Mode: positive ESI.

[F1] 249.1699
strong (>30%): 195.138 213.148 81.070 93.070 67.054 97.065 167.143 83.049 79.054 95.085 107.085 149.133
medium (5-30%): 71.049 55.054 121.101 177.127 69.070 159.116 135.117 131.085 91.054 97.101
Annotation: Likely formula C12H24O5 ([M+H]+, ion C12H25O5+). Retention time: 4.2 min.
Ranked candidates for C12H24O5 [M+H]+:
  O=C(O)CCCCCCCCC(O)C(O)CO (in silico): 0.09
  O=C(O)CCCCCCCC(O)C(O)CCO (in silico): 0.03
  other: 0.88
Annotated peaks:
  55.054 = C4H7+
  67.054 = C5H7+
  69.070 = C5H9+
  71.049 = C4H7O+
  79.054 = C6H7+
  81.070 = C6H9+
  83.049 = C5H7O+
  91.054 = C7H7+
  93.070 = C7H9+
  95.085 = C7H11+
  97.065 = C6H9O+
  97.101 = C7H13+
  107.085 = C8H11+
  121.101 = C9H13+
  131.085 = C10H11+
  135.117 = C10H15+
  149.133 = C11H17+
  159.116 = C12H15+ (H10O5 lost)
  167.143 = C11H19O+ (CH6O4 lost)
  177.127 = C12H17O+ (H8O4 lost)
  195.138 = C12H19O2+ (3 H2O lost)
  213.148 = C12H21O3+ (2 H2O lost)

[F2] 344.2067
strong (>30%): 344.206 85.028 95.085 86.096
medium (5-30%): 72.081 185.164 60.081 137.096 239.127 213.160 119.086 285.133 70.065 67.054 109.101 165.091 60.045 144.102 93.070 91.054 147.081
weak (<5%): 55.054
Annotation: Fragments are those of a acylcarnitine. Mass fits CAR 10:2;O2, C17H29NO6, as [M+H]+. Retention time: 4.2 min.
Annotated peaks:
  55.054 = C4H7+
  60.045 = C2H6NO+
  60.081 = C3H10N+
  67.054 = C5H7+
  70.065 = C4H8N+
  72.081 = C4H10N+
  85.028 = C4H5O2+
  86.096 = C5H12N+
  91.054 = C7H7+
  93.070 = C7H9+
  95.085 = C7H11+
  109.101 = C8H13+
  119.086 = C9H11+
  137.096 = C9H13O+
  144.102 = C7H14NO2+
  147.081 = C10H11O+
  165.091 = C10H13O2+
  239.127 = C13H19O4+
  285.133 = C14H21O6+ (C3H9N lost)
  344.206 = C17H30NO6+ precursor

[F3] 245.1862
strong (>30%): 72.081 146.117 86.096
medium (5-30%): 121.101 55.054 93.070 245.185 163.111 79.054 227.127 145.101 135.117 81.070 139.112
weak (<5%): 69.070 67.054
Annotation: Likely formula C12H24N2O3 ([M+H]+, ion C12H25N2O3+). Likely class: Carboxylic acids and derivatives. Retention time: 4.2 min.
Annotated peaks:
  55.054 = C4H7+
  67.054 = C5H7+
  69.070 = C5H9+
  72.081 = C4H10N+
  79.054 = C6H7+
  81.070 = C6H9+
  86.096 = C5H12N+
  93.070 = C7H9+
  121.101 = C9H13+
  135.117 = C10H15+
  139.112 = C9H15O+
  145.101 = C11H13+
  146.117 = C7H16NO2+ (C5H9NO lost)
  163.111 = C11H15O+ (CH10N2O2 lost)
  245.185 = C12H25N2O3+ precursor

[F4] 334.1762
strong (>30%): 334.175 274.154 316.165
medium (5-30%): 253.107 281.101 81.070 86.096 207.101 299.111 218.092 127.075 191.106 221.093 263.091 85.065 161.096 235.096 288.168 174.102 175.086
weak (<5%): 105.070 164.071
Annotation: Likely formula C17H23N3O4 ([M+H]+, ion C17H24N3O4+). Retention time: 4.2 min.
Annotated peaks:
  81.070 = C6H9+
  85.065 = C5H9O+
  86.096 = C5H12N+
  105.070 = C8H9+
  127.075 = C7H11O2+
  161.096 = C11H13O+
  164.071 = C9H10NO2+
  174.102 = C10H12N3+
  175.086 = C10H11N2O+
  191.106 = C12H15O2+
  207.101 = C12H15O3+
  218.092 = C11H12N3O2+
  235.096 = C13H15O4+ (C4H9N3 lost)
  274.154 = C15H20N3O2+ (C2H4O2 lost)
  316.165 = C17H22N3O3+ (H2O lost)
  334.175 = C17H24N3O4+ precursor

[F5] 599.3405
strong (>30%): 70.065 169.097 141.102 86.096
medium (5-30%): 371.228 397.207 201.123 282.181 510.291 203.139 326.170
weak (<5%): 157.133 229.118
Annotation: Likely formula C27H46N6O9 ([M+H]+, ion C27H47N6O9+). Retention time: 4.2 min.
Annotated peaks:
  70.065 = C4H8N+
  86.096 = C5H12N+
  141.102 = C7H13N2O+
  157.133 = C8H17N2O+
  169.097 = C8H13N2O2+
  201.123 = C9H17N2O3+
  203.139 = C9H19N2O3+
  229.118 = C10H17N2O4+
  282.181 = C14H24N3O3+
  326.170 = C15H24N3O5+
  397.207 = C18H29N4O6+
  510.291 = C24H40N5O7+ (C3H7NO2 lost)

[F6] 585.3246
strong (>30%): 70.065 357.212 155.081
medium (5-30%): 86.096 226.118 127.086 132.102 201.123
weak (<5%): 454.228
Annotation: Likely formula C26H44N6O9 ([M+H]+, ion C26H45N6O9+). Likely class: Polypeptides. Retention time: 4.2 min.
Annotated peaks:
  70.065 = C4H8N+
  86.096 = C5H12N+
  127.086 = C6H11N2O+
  132.102 = C6H14NO2+
  155.081 = C7H11N2O2+
  201.123 = C9H17N2O3+
  226.118 = C10H16N3O3+
  454.228 = C20H32N5O7+

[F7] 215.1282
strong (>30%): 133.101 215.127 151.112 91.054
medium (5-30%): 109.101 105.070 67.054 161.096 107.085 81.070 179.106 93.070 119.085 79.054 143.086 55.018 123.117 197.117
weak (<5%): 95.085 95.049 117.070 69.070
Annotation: [M+H]+ of C11H18O4. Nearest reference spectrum 2-Undecenedioic acid, O=C(O)C=CCCCCCCCC(=O)O; the fit is partial, so an isomer is as likely. Lipid shorthand: FA 11:2;O2. (Lipids and lipid-like molecules / Fatty Acyls). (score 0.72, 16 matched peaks). Retention time: 4.2 min.
Annotated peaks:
  79.054 = C6H7+
  81.070 = C6H9+
  91.054 = C7H7+
  93.070 = C7H9+
  95.049 = C6H7O+
  105.070 = C8H9+
  107.085 = C8H11+
  109.101 = C8H13+
  123.117 = C9H15+ (C2H4O4 lost)
  133.101 = C10H13+ (CH6O4 lost)
  151.112 = C10H15O+ (CH2O2 + H2O lost)
  215.127 = C11H19O4+ precursor

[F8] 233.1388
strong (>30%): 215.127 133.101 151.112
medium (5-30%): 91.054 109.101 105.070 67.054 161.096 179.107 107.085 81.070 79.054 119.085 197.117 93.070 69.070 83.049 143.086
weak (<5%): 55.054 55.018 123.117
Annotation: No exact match. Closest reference: Hydroxysebacic acid, O=C(O)CCCCCCC(O)CC(=O)O ([M+H]+ 219.1227), shifted by +14.0157 (+CH2). 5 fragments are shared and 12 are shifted. Likely C11H20O5, observed as [M+H]+. The link is tentative. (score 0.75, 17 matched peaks). Retention time: 4.2 min.
Annotated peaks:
  55.018 = C3H3O+
  67.054 = C5H7+
  79.054 = C6H7+
  81.070 = C6H9+
  83.049 = C5H7O+
  91.054 = C7H7+
  93.070 = C7H9+
  105.070 = C8H9+
  107.085 = C8H11+
  109.101 = C8H13+
  119.085 = C9H11+
  123.117 = C9H15+
  133.101 = C10H13+
  151.112 = C10H15O+ (CH6O4 lost)
  161.096 = C11H13O+ (H8O4 lost)
  179.107 = C11H15O2+ (3 H2O lost)
  197.117 = C11H17O3+ (2 H2O lost)
  215.127 = C11H19O4+ (H2O lost)

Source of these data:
Source: Mus musculus
MS platform: Q Exactive
Project: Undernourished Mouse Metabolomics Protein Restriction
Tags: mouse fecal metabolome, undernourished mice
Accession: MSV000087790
